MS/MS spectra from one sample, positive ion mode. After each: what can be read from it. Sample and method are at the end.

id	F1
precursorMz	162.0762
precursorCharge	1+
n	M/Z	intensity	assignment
1	85.0283	567	C4H5O2+ (C2H7NO2 lost)
2	102.0912	459
3	103.0388	999	C4H7O3+ (C2H5NO lost)
4	162.0759	24	C6H12NO4+ (precursor)
Result: The ion is C6H12NO4+. It comes off at 343 s.

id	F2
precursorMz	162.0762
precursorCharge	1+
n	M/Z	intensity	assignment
1	72.0442	44	C3H6NO+ (C3H6O3 lost)
2	84.0442	32
3	85.0283	568	C4H5O2+ (C2H7NO2 lost)
4	102.0911	437
5	103.0388	999	C4H7O3+ (C2H5NO lost)
6	139.8359	20
7	144.0649	29
8	162.0759	68	C6H12NO4+ (precursor)
Result: The ion is C6H12NO4+. It comes off at 332 s.

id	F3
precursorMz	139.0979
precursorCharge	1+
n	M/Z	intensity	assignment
1	51.0090	36
2	66.9093	44
3	81.0446	999	C4H5N2+ (C2H6N2 lost)
4	119.8421	43
5	121.0392	99
6	122.0709	318	C6H8N3+ (NH3 lost)
7	139.0975	335	C6H11N4+ (precursor)
Result: The ion is C6H11N4+. Class: Diazines. It comes off at 331 s.

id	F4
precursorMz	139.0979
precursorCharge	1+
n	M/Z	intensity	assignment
1	51.0301	41
2	81.0446	999	C4H5N2+ (C2H6N2 lost)
3	93.0445	74	C5H5N2+ (CH6N2 lost)
4	121.0393	127
5	122.0708	321	C6H8N3+ (NH3 lost)
6	139.0975	302	C6H11N4+ (precursor)
Result: The ion is C6H11N4+. Possibly formed in the source. It comes off at 297 s.

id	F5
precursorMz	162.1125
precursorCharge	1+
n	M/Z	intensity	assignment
1	85.0283	284	C4H5O2+ (C3H11NO lost)
2	102.0911	227	C5H12NO+ (C2H4O2 lost)
3	103.0387	462	C4H7O3+ (C3H9N lost)
4	162.1119	999	C7H16NO3+ (precursor)
Result: The ion is C7H16NO3+. It comes off at 346 s.

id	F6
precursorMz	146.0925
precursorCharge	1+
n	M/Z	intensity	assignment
1	59.0069	62
2	69.0334	59	C4H5O+ (CH7N3O lost)
3	86.0599	907	C4H8NO+ (CH4N2O lost)
4	87.0440	999	C4H7O2+ (CH5N3 lost)
5	104.0703	163	C4H10NO2+ (CH2N2 lost)
6	104.9922	656
7	108.0316	56
8	111.0550	122	C5H7N2O+ (H2O + NH3 lost)
9	128.0815	107	C5H10N3O+ (H2O lost)
10	146.0921	813	C5H12N3O2+ (precursor)
Result: Ion C5H12N3O2+, likely [M+H]+ of C5H11N3O2; structure open. It comes off at 324 s.
Candidates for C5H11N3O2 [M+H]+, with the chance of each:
  13% 4-guanidinobutanoic acid, NC(N)=NCCCC(=O)O
  13% 4-(hydrazinylmethylideneamino)butanoic acid, NN=CNCCCC(=O)O
  74% something else

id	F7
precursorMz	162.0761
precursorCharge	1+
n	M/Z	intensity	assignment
1	72.0442	175	C3H6NO+ (C3H6O3 lost)
2	84.0442	197	C4H6NO+ (C2H6O3 lost)
3	85.0283	573	C4H5O2+ (C2H7NO2 lost)
4	97.0283	45	C5H5O2+ (CH7NO2 lost)
5	98.0598	59	C5H8NO+ (CH2O2 + H2O lost)
6	99.0442	45	C5H7O2+ (CH5NO2 lost)
7	102.0912	527
8	103.0388	999	C4H7O3+ (C2H5NO lost)
9	144.0651	105	C6H10NO3+ (H2O lost)
10	162.0756	348	C6H12NO4+ (precursor)
Result: The ion is C6H12NO4+. It comes off at 319 s.

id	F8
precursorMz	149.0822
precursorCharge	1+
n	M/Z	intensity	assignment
1	79.9225	59
2	81.0445	269	C4H5N2+ (C3H4N2 lost)
3	82.1108	54
4	107.0601	112	C6H7N2+ (CH2N2 lost)
5	122.0709	236	C6H8N3+ (HCN lost)
6	149.0818	999	C7H9N4+ (precursor)
Result: Ion C7H9N4+, likely [M+H]+ of C7H8N4; structure open. It comes off at 297 s.
Candidates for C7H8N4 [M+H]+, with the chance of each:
  10% 5,7-Dimethyl-[1,2,4]triazolo[4,3-a]pyrimidine, Cc1cc(C)n2cnnc2n1
  3% (4,6-Dimethylpyrimidin-2-yl)cyanamide, Cc1cc(C)nc(NC#N)n1
  87% something else

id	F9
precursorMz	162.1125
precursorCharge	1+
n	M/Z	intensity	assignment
1	72.0442	17
2	84.0441	28	C4H6NO+ (C3H10O2 lost)
3	85.0283	279	C4H5O2+ (C3H11NO lost)
4	96.0440	12
5	102.0911	232	C5H12NO+ (C2H4O2 lost)
6	103.0388	442	C4H7O3+ (C3H9N lost)
7	114.0547	9
8	144.0650	17
9	148.1285	10
10	162.1120	999	C7H16NO3+ (precursor)
Result: The ion is C7H16NO3+. It comes off at 330 s.

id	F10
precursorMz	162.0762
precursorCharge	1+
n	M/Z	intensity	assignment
1	72.0442	23
2	84.0441	30
3	85.0283	597	C4H5O2+ (C2H7NO2 lost)
4	102.0911	446
5	103.0388	999	C4H7O3+ (C2H5NO lost)
6	162.0763	62	C6H12NO4+ (precursor)
Result: The ion is C6H12NO4+. It comes off at 338 s.

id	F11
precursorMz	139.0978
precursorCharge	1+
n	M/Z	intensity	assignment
1	58.0499	40
2	81.0446	999	C4H5N2+ (C2H6N2 lost)
3	93.0445	55	C5H5N2+ (CH6N2 lost)
4	101.9346	42
5	122.0709	287	C6H8N3+ (NH3 lost)
6	139.0973	303	C6H11N4+ (precursor)
Result: The ion is C6H11N4+. Possibly formed in the source. It comes off at 292 s.

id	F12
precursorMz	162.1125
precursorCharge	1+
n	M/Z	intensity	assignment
1	72.0441	39	C3H6NO+ (C4H10O2 lost)
2	77.0443	11
3	84.0441	45	C4H6NO+ (C3H10O2 lost)
4	85.0283	270	C4H5O2+ (C3H11NO lost)
5	102.0911	227	C5H12NO+ (C2H4O2 lost)
6	103.0388	495	C4H7O3+ (C3H9N lost)
7	114.0546	18
8	125.0868	12
9	144.0652	12
10	162.1120	999	C7H16NO3+ (precursor)
Result: The ion is C7H16NO3+. It comes off at 323 s.

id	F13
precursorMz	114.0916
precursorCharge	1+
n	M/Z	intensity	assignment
1	69.0698	40	C5H9+ (CH3NO lost)
2	79.0541	139	C6H7+ (H2O + NH3 lost)
3	88.0014	19
4	91.0571	20
5	96.0807	105	C6H10N+ (H2O lost)
6	97.0648	32	C6H9O+ (NH3 lost)
7	114.0912	999	C6H12NO+ (precursor)
Result: The ion is C6H12NO+. It comes off at 306 s.

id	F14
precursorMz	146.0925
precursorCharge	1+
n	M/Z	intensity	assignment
1	83.0602	33	C4H7N2+ (CH5NO2 lost)
2	86.0599	913	C4H8NO+ (CH4N2O lost)
3	87.0439	999	C4H7O2+ (*CCCC(=O)O)
4	104.0704	166	C4H10NO2+ (CH2N2 lost)
5	111.0551	102	C5H7N2O+ (H2O + NH3 lost)
6	128.0815	120	C5H10N3O+ (H2O lost)
7	129.0655	36	C5H9N2O2+ (NH3 lost)
8	146.0919	865	C5H12N3O2+ (precursor)
Result: Level 2: 4-guanidinobutanoic acid | C5H11N3O2 | [M+H]+ | N=C(N)NCCCC(=O)O. It comes off at 342 s.

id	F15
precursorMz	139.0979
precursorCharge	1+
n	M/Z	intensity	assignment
1	56.0425	42
2	81.0446	999	C4H5N2+ (C2H6N2 lost)
3	93.0448	45	C5H5N2+ (CH6N2 lost)
4	121.0391	87
5	122.0709	245	C6H8N3+ (NH3 lost)
6	139.0974	329	C6H11N4+ (precursor)
Result: The ion is C6H11N4+. Class: Diazines. It comes off at 347 s.

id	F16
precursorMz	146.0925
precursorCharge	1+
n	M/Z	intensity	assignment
1	83.0602	31	C4H7N2+ (CH5NO2 lost)
2	86.0599	892	C4H8NO+ (CH4N2O lost)
3	87.0439	999	C4H7O2+ (*CCCC(=O)O)
4	104.0704	174	C4H10NO2+ (CH2N2 lost)
5	111.0551	113	C5H7N2O+ (H2O + NH3 lost)
6	128.0815	119	C5H10N3O+ (H2O lost)
7	129.0656	38	C5H9N2O2+ (NH3 lost)
8	146.0919	824	C5H12N3O2+ (precursor)
Result: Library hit: 4-guanidinobutanoic acid; C5H11N3O2; [M+H]+; N=C(N)NCCCC(=O)O. It comes off at 348 s.

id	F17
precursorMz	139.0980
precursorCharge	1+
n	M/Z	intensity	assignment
1	81.0446	999	C4H5N2+ (C2H6N2 lost)
2	85.8638	49
3	93.0445	55	C5H5N2+ (CH6N2 lost)
4	99.0944	44
5	122.0709	351	C6H8N3+ (NH3 lost)
6	139.0975	306	C6H11N4+ (precursor)
Result: The ion is C6H11N4+. It comes off at 315 s.

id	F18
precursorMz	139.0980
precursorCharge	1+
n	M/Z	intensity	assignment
1	81.0446	999	C4H5N2+ (C2H6N2 lost)
2	121.0392	88
3	122.0711	285	C6H8N3+ (NH3 lost)
4	139.0973	319	C6H11N4+ (precursor)
Result: The ion is C6H11N4+. It comes off at 342 s.

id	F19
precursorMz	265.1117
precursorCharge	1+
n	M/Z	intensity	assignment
1	81.0446	133	C4H5N2+ (C8H12N2OS lost)
2	122.0710	999	C6H8N3+ (C6H9NOS lost)
3	144.0473	260	C6H10NOS+ (C6H7N3 lost)
Result: The ion is C12H17N4OS+. Class: Diazines. It comes off at 339 s.

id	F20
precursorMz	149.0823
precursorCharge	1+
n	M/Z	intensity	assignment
1	63.9459	57
2	80.0491	61	C5H6N+ (C2H3N3 lost)
3	81.0444	218	C4H5N2+ (C3H4N2 lost)
4	101.9895	70
5	107.0600	151	C6H7N2+ (CH2N2 lost)
6	108.0855	56
7	122.0707	197	C6H8N3+ (HCN lost)
8	149.0817	999	C7H9N4+ (precursor)
Result: The ion is C7H9N4+. It comes off at 303 s.

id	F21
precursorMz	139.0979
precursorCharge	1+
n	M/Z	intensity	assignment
1	50.9317	39
2	74.0267	34
3	81.0446	999	C4H5N2+ (C2H6N2 lost)
4	93.0445	80	C5H5N2+ (CH6N2 lost)
5	121.0395	44
6	122.0709	286	C6H8N3+ (NH3 lost)
7	139.0975	294	C6H11N4+ (precursor)
Result: The ion is C6H11N4+. It comes off at 336 s.

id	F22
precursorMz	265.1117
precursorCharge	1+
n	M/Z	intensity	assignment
1	55.0703	41
2	71.9441	39
3	80.0493	53	C5H6N+ (C7H11N3OS lost)
4	81.0445	140	C4H5N2+ (C8H12N2OS lost)
5	122.0710	999	C6H8N3+ (C6H9NOS lost)
6	122.1433	40
7	144.0472	165	C6H10NOS+ (C6H7N3 lost)
8	194.8364	43
9	213.1073	41
10	236.8213	48
Result: The ion is C12H17N4OS+. It comes off at 346 s.

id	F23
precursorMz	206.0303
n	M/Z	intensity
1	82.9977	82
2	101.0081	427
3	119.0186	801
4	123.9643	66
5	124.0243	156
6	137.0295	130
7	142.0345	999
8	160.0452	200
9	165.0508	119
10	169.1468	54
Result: Unknown. It comes off at 344 s.

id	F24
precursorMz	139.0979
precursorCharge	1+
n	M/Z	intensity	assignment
1	81.0446	999	C4H5N2+ (C2H6N2 lost)
2	117.9273	37
3	121.0392	78
4	122.0708	307	C6H8N3+ (NH3 lost)
5	139.0975	367	C6H11N4+ (precursor)
Result: The ion is C6H11N4+. Class: Diazines. It comes off at 320 s.

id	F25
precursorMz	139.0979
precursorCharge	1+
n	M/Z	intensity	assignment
1	81.0446	999	C4H5N2+ (C2H6N2 lost)
2	88.0011	37
3	93.0444	68	C5H5N2+ (CH6N2 lost)
4	121.0391	92
5	122.0710	270	C6H8N3+ (NH3 lost)
6	139.0974	313	C6H11N4+ (precursor)
Result: The ion is C6H11N4+. It comes off at 325 s.

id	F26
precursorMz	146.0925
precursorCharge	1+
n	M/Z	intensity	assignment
1	69.0332	25
2	83.0601	31	C4H7N2+ (CH5NO2 lost)
3	86.0599	901	C4H8NO+ (CH4N2O lost)
4	87.0439	999	C4H7O2+ (*CCCC(=O)O)
5	104.0704	157	C4H10NO2+ (CH2N2 lost)
6	104.9921	68
7	111.0550	99	C5H7N2O+ (H2O + NH3 lost)
8	128.0815	113	C5H10N3O+ (H2O lost)
9	129.0656	40	C5H9N2O2+ (NH3 lost)
10	146.0919	836	C5H12N3O2+ (precursor)
Result: Level 2: 4-guanidinobutanoic acid | C5H11N3O2 | [M+H]+ | C(=N)(N)NCCCC(=O)O. It comes off at 328 s.

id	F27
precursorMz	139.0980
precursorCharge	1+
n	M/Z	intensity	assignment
1	81.0446	999	C4H5N2+ (C2H6N2 lost)
2	94.9291	61
3	122.0709	320	C6H8N3+ (NH3 lost)
4	139.0976	277	C6H11N4+ (precursor)
Result: The ion is C6H11N4+. Possibly formed in the source. It comes off at 308 s.

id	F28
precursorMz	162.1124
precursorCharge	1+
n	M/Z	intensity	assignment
1	84.0442	16
2	85.0283	275	C4H5O2+ (C3H11NO lost)
3	102.0912	215	C5H12NO+ (C2H4O2 lost)
4	103.0387	441	C4H7O3+ (C3H9N lost)
5	162.1119	999	C7H16NO3+ (precursor)
Result: The ion is C7H16NO3+. It comes off at 335 s.

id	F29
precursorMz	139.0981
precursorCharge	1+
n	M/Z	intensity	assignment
1	50.0696	34
2	53.0412	41
3	75.9410	39
4	81.0446	999	C4H5N2+ (C2H6N2 lost)
5	90.0274	40
6	90.8709	47
7	104.0878	47
8	121.0393	98
9	122.0709	246	C6H8N3+ (NH3 lost)
10	139.0972	297	C6H11N4+ (precursor)
Result: The ion is C6H11N4+. Possibly formed in the source. It comes off at 287 s.

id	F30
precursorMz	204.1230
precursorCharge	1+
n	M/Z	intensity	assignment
1	85.0283	999	C4H5O2+ (C5H13NO2 lost)
2	121.9658	193
3	144.1012	55	C7H14NO2+ (C2H4O2 lost)
4	145.0494	58	C6H9O4+ (C3H9N lost)
5	148.8101	71
6	148.8190	53
7	162.0767	58	C6H12NO4+ (C3H6 lost)
8	165.8014	44
9	204.1222	140	C9H18NO4+ (precursor)
Result: The ion is C9H18NO4+. It comes off at 323 s.

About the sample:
Acquired on: Thermo Fusion
Run type: standard
Material: metabolite standards
Method: positive ion mode
Dataset: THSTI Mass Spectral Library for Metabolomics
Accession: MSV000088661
